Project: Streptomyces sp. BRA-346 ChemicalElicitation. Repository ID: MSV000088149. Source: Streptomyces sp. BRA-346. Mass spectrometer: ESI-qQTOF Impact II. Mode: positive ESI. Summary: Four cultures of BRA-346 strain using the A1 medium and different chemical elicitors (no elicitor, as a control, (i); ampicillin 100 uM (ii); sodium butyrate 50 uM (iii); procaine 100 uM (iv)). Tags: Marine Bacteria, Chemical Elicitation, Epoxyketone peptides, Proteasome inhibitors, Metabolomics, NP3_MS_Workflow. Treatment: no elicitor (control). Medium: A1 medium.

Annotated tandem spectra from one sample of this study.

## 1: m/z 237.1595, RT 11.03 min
{"ions": [[92.0500, 19, "C6H6N+"], [100.1127, 84, "C6H14N+"], [101.1163, 5], [120.0449, 100, "C7H6NO+ from *C(=O)c1ccc(N)cc1"], [164.0708, 42, "C9H10NO2+ from *CCOC(=O)c1ccc(N)cc1"]]}
Result: Level 2: Procaine | C13H20N2O2 | [M+H]+ | CCN(CC)CCOC(=O)c1ccc(N)cc1. Belongs to Benzene and substituted derivatives.

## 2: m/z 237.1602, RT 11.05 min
{"ions": [[92.0500, 14, "C6H6N+"], [100.1127, 75, "C6H14N+"], [120.0453, 100, "C7H6NO+ from *C(=O)c1ccc(N)cc1"], [164.0710, 38, "C9H10NO2+ from *CCOC(=O)c1ccc(N)cc1"]]}
Result: [M+H]+, C13H20N2O2, CCN(CC)CCOC(=O)c1ccc(N)cc1, Procaine [level 2]. Belongs to Benzenoids / Benzene and substituted derivatives.

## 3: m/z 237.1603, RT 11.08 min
{"ions": [[92.0502, 19, "C6H6N+"], [100.1125, 68, "C6H14N+"], [120.0451, 100, "C7H6NO+ from *C(=O)c1ccc(N)cc1"], [164.0713, 32, "C9H10NO2+ from *CCOC(=O)c1ccc(N)cc1"]]}
Result: Neutral formula C13H20N2O2 ([M+H]+); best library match Procaine, SMILES O=C(OCCN(CC)CC)c1ccc(N)cc1. Belongs to Benzenoids > Benzene and substituted derivatives.

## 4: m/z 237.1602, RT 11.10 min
{"ions": [[92.0496, 18, "C6H6N+"], [100.1125, 77, "C6H14N+"], [120.0448, 100, "C7H6NO+ from *C(=O)c1ccc(N)cc1"], [121.0468, 5], [164.0714, 30, "C9H10NO2+ from *CCOC(=O)c1ccc(N)cc1"]]}
Result: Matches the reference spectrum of Procaine. Formula C13H20N2O2, ion [M+H]+, structure CCN(CC)CCOC(=O)c1ccc(N)cc1. Belongs to Benzenoids > Benzene and substituted derivatives.

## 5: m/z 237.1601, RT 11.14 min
{"ions": [[92.0502, 19, "C6H6N+"], [100.1127, 77, "C6H14N+"], [120.0451, 100, "C7H6NO+ from *C(=O)c1ccc(N)cc1"], [121.0479, 5], [164.0717, 35, "C9H10NO2+ from *CCOC(=O)c1ccc(N)cc1"]]}
Result: Level 2: Procaine | C13H20N2O2 | [M+H]+ | CCN(CC)CCOC(=O)c1ccc(N)cc1. Class: Benzenoids > Benzene and substituted derivatives.

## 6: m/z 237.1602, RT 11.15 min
{"ions": [[92.0502, 18, "C6H6N+"], [100.1124, 70, "C6H14N+"], [120.0450, 100, "C7H6NO+ from *C(=O)c1ccc(N)cc1"], [121.0485, 5], [163.0859, 4], [164.0710, 46, "C9H10NO2+ from *CCOC(=O)c1ccc(N)cc1"]]}
Result: Putatively Procaine (C13H20N2O2, [M+H]+): C(CN(CC)CC)OC(=O)c1ccc(N)cc1. Compound class: Benzenoids / Benzene and substituted derivatives.

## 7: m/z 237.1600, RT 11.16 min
{"ions": [[92.0497, 18, "C6H6N+"], [100.1124, 81, "C6H14N+"], [120.0453, 100, "C7H6NO+ from *C(=O)c1ccc(N)cc1"], [121.0487, 7], [164.0711, 39, "C9H10NO2+ from *CCOC(=O)c1ccc(N)cc1"]]}
Result: Neutral formula C13H20N2O2 ([M+H]+); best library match Procaine, SMILES CCN(CC)CCOC(=O)c1ccc(N)cc1. Compound class: Benzene and substituted derivatives.

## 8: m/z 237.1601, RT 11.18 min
{"ions": [[92.0499, 14, "C6H6N+"], [100.1126, 59, "C6H14N+"], [120.0451, 100, "C7H6NO+ from *C(=O)c1ccc(N)cc1"], [121.0484, 4], [164.0712, 26, "C9H10NO2+ from *CCOC(=O)c1ccc(N)cc1"]]}
Result: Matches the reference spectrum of Procaine. Formula C13H20N2O2, ion [M+H]+, structure CCN(CC)CCOC(=O)c1ccc(N)cc1. Class: Benzenoids > Benzene and substituted derivatives.

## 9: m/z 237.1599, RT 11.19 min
{"ions": [[92.0500, 16, "C6H6N+"], [100.1126, 76, "C6H14N+"], [120.0452, 100, "C7H6NO+ from *C(=O)c1ccc(N)cc1"], [164.0714, 35, "C9H10NO2+ from *CCOC(=O)c1ccc(N)cc1"]]}
Result: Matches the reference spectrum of Procaine. Formula C13H20N2O2, ion [M+H]+, structure CCN(CC)CCOC(=O)c1ccc(N)cc1. Compound class: Benzenoids / Benzene and substituted derivatives.

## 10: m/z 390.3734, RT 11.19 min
{"ions": [[57.0701, 3, "C4H9+"], [67.0545, 2, "C5H7+"], [79.0580, 2], [81.0703, 6, "C6H9+"], [93.0721, 3], [95.0877, 5], [100.0779, 2], [128.1444, 7, "C8H18N+"], [130.1599, 44, "C8H20N+"], [131.1649, 2], [149.0238, 3], [184.1688, 2], [212.2023, 3, "C13H26NO+"], [226.2187, 3, "C14H28NO+"], [254.2455, 2], [294.2801, 2, "C19H36NO+ loss of C7H12"], [334.3096, 2], [390.3732, 100, "C26H48NO+ precursor"]]}
Result: C26H48NO+; most likely C26H47NO as [M+H]+. No structure assigned. Class: Fatty Acyls.
Chance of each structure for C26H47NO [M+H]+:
- N-octyloctadeca-9,12,15-trienamide, CCC=CCC=CCC=CCCCCCCCC(=O)NCCCCCCCC (0.44)
- CCC=CCC=CCC=CCCCCCCCC(=O)N(CCCC)CCCC (in silico) (0.03)
- something else (0.53)

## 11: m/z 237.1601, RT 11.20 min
{"ions": [[92.0502, 22, "C6H6N+"], [100.1130, 82, "C6H14N+"], [120.0452, 100, "C7H6NO+ from *C(=O)c1ccc(N)cc1"], [121.0478, 5], [164.0718, 29, "C9H10NO2+ from *CCOC(=O)c1ccc(N)cc1"]]}
Result: Level 2: Procaine | C13H20N2O2 | [M+H]+ | O(CCN(CC)CC)C(=O)c1ccc(N)cc1. (Benzenoids / Benzene and substituted derivatives)

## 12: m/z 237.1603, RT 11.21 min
{"ions": [[92.0499, 17, "C6H6N+"], [100.1123, 77, "C6H14N+"], [120.0450, 100, "C7H6NO+ from *C(=O)c1ccc(N)cc1"], [121.0478, 8], [164.0705, 41, "C9H10NO2+ from *CCOC(=O)c1ccc(N)cc1"]]}
Result: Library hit: Procaine; C13H20N2O2; [M+H]+; CCN(CC)CCOC(=O)c1ccc(N)cc1. Belongs to Benzenoids > Benzene and substituted derivatives.

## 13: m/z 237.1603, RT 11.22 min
{"ions": [[92.0497, 18, "C6H6N+"], [100.1127, 81, "C6H14N+"], [120.0454, 100, "C7H6NO+ from *C(=O)c1ccc(N)cc1"], [121.0477, 6], [164.0712, 39, "C9H10NO2+ from *CCOC(=O)c1ccc(N)cc1"], [165.0743, 4]]}
Result: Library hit: Procaine; C13H20N2O2; [M+H]+; CCN(CC)CCOC(=O)c1ccc(N)cc1. Class: Benzene and substituted derivatives.

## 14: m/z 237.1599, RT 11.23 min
{"ions": [[92.0501, 19, "C6H6N+"], [100.1130, 78, "C6H14N+"], [101.1166, 4], [120.0452, 100, "C7H6NO+ from *C(=O)c1ccc(N)cc1"], [121.0485, 8], [164.0716, 40, "C9H10NO2+ from *CCOC(=O)c1ccc(N)cc1"], [165.0744, 5]]}
Result: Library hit: Procaine; C13H20N2O2; [M+H]+; CCN(CC)CCOC(=O)c1ccc(N)cc1. Compound class: Benzenoids > Benzene and substituted derivatives.

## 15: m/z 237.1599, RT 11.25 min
{"ions": [[92.0503, 18, "C6H6N+"], [100.1125, 79, "C6H14N+"], [120.0452, 100, "C7H6NO+ from *C(=O)c1ccc(N)cc1"], [121.0478, 5], [164.0716, 40, "C9H10NO2+ from *CCOC(=O)c1ccc(N)cc1"]]}
Result: C13H20N2O2, seen as [M+H]+. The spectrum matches Procaine, CCN(CC)CCOC(=O)c1ccc(N)cc1 (MSI level 2). Belongs to Benzene and substituted derivatives.

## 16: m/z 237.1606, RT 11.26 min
{"ions": [[92.0505, 19, "C6H6N+"], [100.1126, 79, "C6H14N+"], [101.1159, 5], [120.0451, 100, "C7H6NO+ from *C(=O)c1ccc(N)cc1"], [121.0480, 7], [164.0712, 35, "C9H10NO2+ from *CCOC(=O)c1ccc(N)cc1"]]}
Result: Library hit: Procaine; C13H20N2O2; [M+H]+; CCN(CC)CCOC(=O)c1ccc(N)cc1. Belongs to Benzene and substituted derivatives.

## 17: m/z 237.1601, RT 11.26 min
{"ions": [[92.0500, 16, "C6H6N+"], [100.1125, 68, "C6H14N+"], [120.0452, 100, "C7H6NO+ from *C(=O)c1ccc(N)cc1"], [164.0717, 33, "C9H10NO2+ from *CCOC(=O)c1ccc(N)cc1"]]}
Result: Putatively Procaine (C13H20N2O2, [M+H]+): CCN(CC)CCOC(=O)c1ccc(N)cc1. Belongs to Benzenoids / Benzene and substituted derivatives.

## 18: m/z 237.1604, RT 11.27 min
{"ions": [[92.0499, 13, "C6H6N+"], [100.1127, 76, "C6H14N+"], [120.0454, 100, "C7H6NO+ from *C(=O)c1ccc(N)cc1"], [121.0477, 4], [164.0711, 41, "C9H10NO2+ from *CCOC(=O)c1ccc(N)cc1"]]}
Result: Putatively Procaine (C13H20N2O2, [M+H]+): CCN(CC)CCOC(=O)c1ccc(N)cc1. Compound class: Benzenoids > Benzene and substituted derivatives.

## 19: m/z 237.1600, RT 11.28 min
{"ions": [[92.0498, 15, "C6H6N+"], [100.1129, 80, "C6H14N+"], [101.1163, 4], [110.0611, 4], [120.0454, 100, "C7H6NO+ from *C(=O)c1ccc(N)cc1"], [121.0486, 4], [164.0716, 34, "C9H10NO2+ from *CCOC(=O)c1ccc(N)cc1"]]}
Result: C13H20N2O2, seen as [M+H]+. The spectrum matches Procaine, CCN(CC)CCOC(=O)c1ccc(N)cc1 (MSI level 2). Belongs to Benzenoids > Benzene and substituted derivatives.

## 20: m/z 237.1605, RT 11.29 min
{"ions": [[92.0496, 21, "C6H6N+"], [100.1127, 80, "C6H14N+"], [120.0453, 100, "C7H6NO+ from *C(=O)c1ccc(N)cc1"], [121.0484, 7], [164.0714, 42, "C9H10NO2+ from *CCOC(=O)c1ccc(N)cc1"]]}
Result: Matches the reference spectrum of Procaine. Formula C13H20N2O2, ion [M+H]+, structure CCN(CC)CCOC(=O)c1ccc(N)cc1. Compound class: Benzenoids > Benzene and substituted derivatives.

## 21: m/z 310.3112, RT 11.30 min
{"ions": [[57.0704, 6, "C4H9+"], [100.0760, 6, "C5H10NO+"], [130.1600, 4, "C8H20N+"], [156.1380, 12, "C9H18NO+"], [198.1892, 3], [310.3112, 100, "C20H40NO+ precursor"]]}
Result: C20H40NO+; most likely C20H39NO as [M+H]+. No structure assigned.

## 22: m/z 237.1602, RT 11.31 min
{"ions": [[72.0810, 4, "C4H10N+ from *N(CC)CC"], [92.0503, 21, "C6H6N+"], [100.1127, 65, "C6H14N+"], [101.1158, 7], [110.0602, 4], [120.0452, 100, "C7H6NO+ from *C(=O)c1ccc(N)cc1"], [121.0491, 6], [164.0715, 38, "C9H10NO2+ from *CCOC(=O)c1ccc(N)cc1"]]}
Result: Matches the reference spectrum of Procaine. Formula C13H20N2O2, ion [M+H]+, structure CCN(CC)CCOC(=O)c1ccc(N)cc1. Belongs to Benzenoids / Benzene and substituted derivatives.

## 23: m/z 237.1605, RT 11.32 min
{"ions": [[92.0501, 17, "C6H6N+"], [100.1131, 85, "C6H14N+"], [120.0455, 100, "C7H6NO+ from *C(=O)c1ccc(N)cc1"], [163.0868, 4], [164.0714, 36, "C9H10NO2+ from *CCOC(=O)c1ccc(N)cc1"]]}
Result: Putatively Procaine (C13H20N2O2, [M+H]+): C(C)N(CC)CCOC(=O)c1ccc(N)cc1. Compound class: Benzenoids / Benzene and substituted derivatives.

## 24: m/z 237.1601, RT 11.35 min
{"ions": [[92.0506, 15, "C6H6N+"], [100.1128, 77, "C6H14N+"], [120.0453, 100, "C7H6NO+ from *C(=O)c1ccc(N)cc1"], [121.0488, 4], [164.0713, 40, "C9H10NO2+ from *CCOC(=O)c1ccc(N)cc1"]]}
Result: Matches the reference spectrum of Procaine. Formula C13H20N2O2, ion [M+H]+, structure CCN(CC)CCOC(=O)c1ccc(N)cc1. Class: Benzenoids / Benzene and substituted derivatives.

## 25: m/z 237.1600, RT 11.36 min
{"ions": [[92.0502, 20, "C6H6N+"], [100.1128, 84, "C6H14N+"], [101.1168, 5], [120.0454, 100, "C7H6NO+ from *C(=O)c1ccc(N)cc1"], [121.0482, 6], [164.0714, 45, "C9H10NO2+ from *CCOC(=O)c1ccc(N)cc1"]]}
Result: Procaine, C13H20N2O2, [M+H]+, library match (level 2). SMILES CCN(CC)CCOC(=O)c1ccc(N)cc1. (Benzenoids / Benzene and substituted derivatives)

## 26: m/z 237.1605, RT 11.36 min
{"ions": [[92.0503, 18, "C6H6N+"], [100.1128, 78, "C6H14N+"], [101.1161, 4], [120.0453, 100, "C7H6NO+ from *C(=O)c1ccc(N)cc1"], [164.0715, 44, "C9H10NO2+ from *CCOC(=O)c1ccc(N)cc1"], [165.0761, 4]]}
Result: C13H20N2O2, seen as [M+H]+. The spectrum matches Procaine, C(C)N(CC)CCOC(=O)c1ccc(N)cc1 (MSI level 2). (Benzene and substituted derivatives)

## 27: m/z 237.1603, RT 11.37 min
{"ions": [[92.0499, 22, "C6H6N+"], [100.1128, 82, "C6H14N+"], [101.1163, 5], [120.0451, 100, "C7H6NO+ from *C(=O)c1ccc(N)cc1"], [121.0480, 6], [164.0714, 40, "C9H10NO2+ from *CCOC(=O)c1ccc(N)cc1"]]}
Result: Procaine, C13H20N2O2, [M+H]+, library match (level 2). SMILES CCN(CC)CCOC(=O)c1ccc(N)cc1. (Benzenoids / Benzene and substituted derivatives)

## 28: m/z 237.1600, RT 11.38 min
{"ions": [[92.0504, 18, "C6H6N+"], [100.1128, 83, "C6H14N+"], [110.0608, 5], [120.0451, 100, "C7H6NO+ from *C(=O)c1ccc(N)cc1"], [121.0480, 8], [163.0870, 4], [164.0710, 36, "C9H10NO2+ from *CCOC(=O)c1ccc(N)cc1"]]}
Result: [M+H]+, C13H20N2O2, CCN(CC)CCOC(=O)c1ccc(N)cc1, Procaine [level 2]. Belongs to Benzenoids / Benzene and substituted derivatives.

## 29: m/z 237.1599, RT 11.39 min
{"ions": [[92.0501, 16, "C6H6N+"], [100.1129, 83, "C6H14N+"], [101.1155, 4], [120.0451, 100, "C7H6NO+ from *C(=O)c1ccc(N)cc1"], [121.0488, 5], [164.0713, 34, "C9H10NO2+ from *CCOC(=O)c1ccc(N)cc1"]]}
Result: Putatively Procaine (C13H20N2O2, [M+H]+): CCN(CC)CCOC(=O)c1ccc(N)cc1. (Benzenoids / Benzene and substituted derivatives)
